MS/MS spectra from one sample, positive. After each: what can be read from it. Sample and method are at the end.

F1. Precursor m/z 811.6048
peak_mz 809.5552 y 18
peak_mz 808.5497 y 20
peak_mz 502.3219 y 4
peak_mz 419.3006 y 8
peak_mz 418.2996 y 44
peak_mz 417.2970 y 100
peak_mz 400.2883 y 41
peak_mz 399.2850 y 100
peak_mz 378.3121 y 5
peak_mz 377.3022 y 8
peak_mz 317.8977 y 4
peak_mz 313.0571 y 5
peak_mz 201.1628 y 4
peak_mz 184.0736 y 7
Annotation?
Composition C48H84NaO8+; not identified further. Estimated probability 0.98. Eluted at 7.6 min.
Annotated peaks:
  201.1628 C15H21+
  377.3022 C22H42NaO3+
  399.2850 C24H40NaO3+
  417.2970 C24H42NaO4+

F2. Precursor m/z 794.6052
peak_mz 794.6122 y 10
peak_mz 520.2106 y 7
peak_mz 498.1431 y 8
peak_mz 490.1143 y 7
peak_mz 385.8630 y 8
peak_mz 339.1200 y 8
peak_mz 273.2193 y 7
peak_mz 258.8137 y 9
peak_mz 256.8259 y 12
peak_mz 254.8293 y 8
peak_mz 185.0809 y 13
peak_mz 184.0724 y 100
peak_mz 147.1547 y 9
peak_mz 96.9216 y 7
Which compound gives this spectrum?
[M+H]+ of PC O-38:5, C46H84NO7P (rule-based lipid annotation). Only the total of carbons and double bonds is known. Eluted at 9.6 min.
Annotated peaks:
  184.0724 C5H15NO4P+
  185.0809 C9H13O4+
  794.6122 precursor

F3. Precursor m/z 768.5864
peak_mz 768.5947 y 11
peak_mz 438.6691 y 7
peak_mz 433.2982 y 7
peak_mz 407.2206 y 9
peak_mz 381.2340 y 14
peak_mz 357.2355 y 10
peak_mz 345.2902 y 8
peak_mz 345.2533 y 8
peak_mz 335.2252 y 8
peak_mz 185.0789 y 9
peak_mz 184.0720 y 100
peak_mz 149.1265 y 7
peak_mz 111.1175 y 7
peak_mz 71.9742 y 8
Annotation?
[M+H]+ of PC O-36:4, C44H82NO7P (rule-based lipid annotation). Eluted at 7.2 min.
Annotated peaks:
  111.1175 C8H15+
  184.0720 C9H12O4+•
  768.5947 precursor

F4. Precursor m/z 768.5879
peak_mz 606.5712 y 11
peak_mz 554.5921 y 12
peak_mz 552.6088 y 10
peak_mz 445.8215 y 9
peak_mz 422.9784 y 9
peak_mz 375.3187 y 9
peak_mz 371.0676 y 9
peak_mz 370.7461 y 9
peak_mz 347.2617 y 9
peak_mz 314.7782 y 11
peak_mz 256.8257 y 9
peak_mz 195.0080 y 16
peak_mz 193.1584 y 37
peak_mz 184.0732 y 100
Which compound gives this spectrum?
[M+H]+ of PC O-36:4, C44H82NO7P (rule-based lipid annotation). Only the total of carbons and double bonds is known. Eluted at 9.3 min.
Annotated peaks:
  184.0732 C5H15NO4P+
  193.1584 C13H21O+
  552.6088 C37H78NO+

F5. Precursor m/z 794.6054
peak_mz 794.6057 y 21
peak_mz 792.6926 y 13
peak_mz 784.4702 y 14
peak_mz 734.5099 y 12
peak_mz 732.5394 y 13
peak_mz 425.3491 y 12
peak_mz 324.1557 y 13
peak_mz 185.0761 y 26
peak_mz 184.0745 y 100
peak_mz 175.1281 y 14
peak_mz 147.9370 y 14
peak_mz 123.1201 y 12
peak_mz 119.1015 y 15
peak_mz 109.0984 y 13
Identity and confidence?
Lipid: PC O-38:5 (C46H84NO7P, [M+H]+). Eluted at 9.1 min.
Annotated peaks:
  324.1557 C13H27NO6P+
  794.6057 precursor

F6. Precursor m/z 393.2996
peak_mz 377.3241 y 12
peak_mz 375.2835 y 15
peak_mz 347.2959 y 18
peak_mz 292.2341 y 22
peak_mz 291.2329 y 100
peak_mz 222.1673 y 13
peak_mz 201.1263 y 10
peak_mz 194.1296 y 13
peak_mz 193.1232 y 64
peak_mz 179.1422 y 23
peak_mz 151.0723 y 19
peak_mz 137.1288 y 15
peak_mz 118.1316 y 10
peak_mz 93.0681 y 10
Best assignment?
Composition C24H41O4+; not identified further. Estimated probability 0.98. Eluted at 8.2 min.
Candidates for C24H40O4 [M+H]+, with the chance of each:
  Hyodeoxycholic acid, CC(CCC(=O)O)C1CCC2C3CC(O)C4CC(O)CCC4(C)C3CCC12C: 0.07
  Muqubilin, CC(=CCCC1(C)CCC(C(C)C(=O)O)OO1)CCC1=C(C)CCCC1(C)C: 0.05
  something else: 0.88
Annotated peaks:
  179.1422 C12H19O+
  193.1232 C12H17O2+
  194.1296 C12H18O2+•
  201.1263 C14H17O+
  291.2329 C19H31O2+
  347.2959 C23H39O2+

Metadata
Source given for the study: Porites
MS platform: maXis
Run details: method: maXis QTOF
Study: Coral Interface Metabolomics
Tags: Coral
